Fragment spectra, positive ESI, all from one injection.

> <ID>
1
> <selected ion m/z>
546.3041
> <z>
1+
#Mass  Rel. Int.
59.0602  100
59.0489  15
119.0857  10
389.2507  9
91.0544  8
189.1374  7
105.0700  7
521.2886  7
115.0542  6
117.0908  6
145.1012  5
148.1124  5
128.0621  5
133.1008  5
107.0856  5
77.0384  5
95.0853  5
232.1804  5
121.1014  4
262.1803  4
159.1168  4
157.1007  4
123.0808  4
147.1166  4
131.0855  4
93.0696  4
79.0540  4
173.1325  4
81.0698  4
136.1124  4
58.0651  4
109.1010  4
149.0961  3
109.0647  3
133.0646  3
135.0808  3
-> Best formula C29H38F3N5O2 as [M+H]+; not identified further. RT 11.2 min.
Annotated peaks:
59.0489: C3H7O+
59.0602: C2H7N2+
77.0384: C6H5+
91.0544: C7H7+
95.0853: C7H11+
105.0700: C8H9+
107.0856: C8H11+
115.0542: C9H7+
117.0908: C6H13O2+
119.0857: C9H11+
121.1014: C9H13+
133.1008: C10H13+
145.1012: C11H13+
159.1168: C12H15+
232.1804: C14H22N3+
262.1803: C16H24NO2+
389.2507: C22H31F2N4+

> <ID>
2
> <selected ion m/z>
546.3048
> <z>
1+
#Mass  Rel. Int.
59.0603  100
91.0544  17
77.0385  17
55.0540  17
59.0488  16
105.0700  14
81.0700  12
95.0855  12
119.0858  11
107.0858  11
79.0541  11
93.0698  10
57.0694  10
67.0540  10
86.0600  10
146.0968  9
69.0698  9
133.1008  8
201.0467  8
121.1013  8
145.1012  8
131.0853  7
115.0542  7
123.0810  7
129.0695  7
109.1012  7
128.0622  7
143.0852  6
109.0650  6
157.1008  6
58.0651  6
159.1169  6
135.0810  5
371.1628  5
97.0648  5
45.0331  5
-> Level 4: C29H38F3N5O2 | [M+H]+. RT 11.8 min.
Annotated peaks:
45.0331: C2H5O+
55.0540: C4H7+
57.0694: C4H9+
58.0651: C3H8N+
59.0488: C3H7O+
59.0603: C2H7N2+
67.0540: C5H7+
69.0698: C5H9+
77.0385: C6H5+
79.0541: C6H7+
81.0700: C6H9+
86.0600: C4H8NO+
93.0698: C7H9+
95.0855: C7H11+
97.0648: C6H9O+
105.0700: C8H9+
109.0650: C7H9O+
109.1012: C8H13+
115.0542: C9H7+
119.0858: C9H11+
121.1013: C9H13+
129.0695: C10H9+
131.0853: C10H11+
133.1008: C10H13+
143.0852: C11H11+
145.1012: C11H13+
157.1008: C12H13+
159.1169: C12H15+
371.1628: C23H22F3O+

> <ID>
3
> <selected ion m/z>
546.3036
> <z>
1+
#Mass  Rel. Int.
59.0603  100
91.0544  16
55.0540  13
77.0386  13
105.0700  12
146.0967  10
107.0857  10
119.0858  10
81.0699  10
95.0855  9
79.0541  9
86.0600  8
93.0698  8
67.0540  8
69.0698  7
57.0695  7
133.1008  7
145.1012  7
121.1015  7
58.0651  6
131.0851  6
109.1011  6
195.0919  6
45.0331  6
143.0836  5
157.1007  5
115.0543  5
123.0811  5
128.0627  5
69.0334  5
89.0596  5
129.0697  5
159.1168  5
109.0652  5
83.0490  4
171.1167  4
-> Best formula C29H38F3N5O2 as [M+H]+; not identified further. RT 12.1 min.
Annotated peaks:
45.0331: C2H5O+
55.0540: C4H7+
57.0695: C4H9+
58.0651: C3H8N+
59.0603: C2H7N2+
67.0540: C5H7+
69.0334: C4H5O+
69.0698: C5H9+
77.0386: C6H5+
79.0541: C6H7+
81.0699: C6H9+
83.0490: C5H7O+
86.0600: C4H8NO+
93.0698: C7H9+
95.0855: C7H11+
105.0700: C8H9+
107.0857: C8H11+
109.1011: C8H13+
115.0543: C9H7+
119.0858: C9H11+
129.0697: C10H9+
131.0851: C10H11+
133.1008: C10H13+
145.1012: C11H13+
157.1007: C12H13+
159.1168: C12H15+
171.1167: C13H15+
195.0919: C13H11N2+

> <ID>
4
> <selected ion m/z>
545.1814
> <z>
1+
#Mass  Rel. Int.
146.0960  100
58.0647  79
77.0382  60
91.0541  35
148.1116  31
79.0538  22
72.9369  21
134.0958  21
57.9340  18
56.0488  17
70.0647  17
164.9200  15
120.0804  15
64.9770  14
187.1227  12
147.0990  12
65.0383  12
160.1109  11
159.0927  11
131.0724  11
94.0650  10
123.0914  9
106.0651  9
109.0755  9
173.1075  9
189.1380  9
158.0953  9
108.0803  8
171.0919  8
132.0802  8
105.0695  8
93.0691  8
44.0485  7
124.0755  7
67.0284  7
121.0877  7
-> C22H23F2N10O5+ fits the precursor and fragments; [M+H]+ of C22H22F2N10O5. Structure not assigned. RT 22.0 min.
Annotated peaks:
44.0485: C2H6N+
56.0488: C3H6N+
58.0647: C3H8N+
65.0383: C5H5+
67.0284: C3H3N2+
70.0647: C4H8N+
77.0382: C6H5+
79.0538: C6H7+
91.0541: C7H7+
93.0691: C7H9+
94.0650: C6H8N+
105.0695: C8H9+
106.0651: C7H8N+
108.0803: C7H10N+
109.0755: C6H9N2+
120.0804: C8H10N+
123.0914: C7H11N2+
124.0755: C7H10NO+
131.0724: C4H8FN4+
132.0802: C9H10N+
134.0958: C9H12N+
146.0960: C10H12N+
148.1116: C10H14N+
189.1380: C12H17N2+

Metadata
Organism listed for the study: Water
Preparation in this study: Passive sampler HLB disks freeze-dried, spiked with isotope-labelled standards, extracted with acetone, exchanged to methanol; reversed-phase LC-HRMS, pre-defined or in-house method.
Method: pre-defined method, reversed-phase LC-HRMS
Material: drinking water passive sampler extract
Accession: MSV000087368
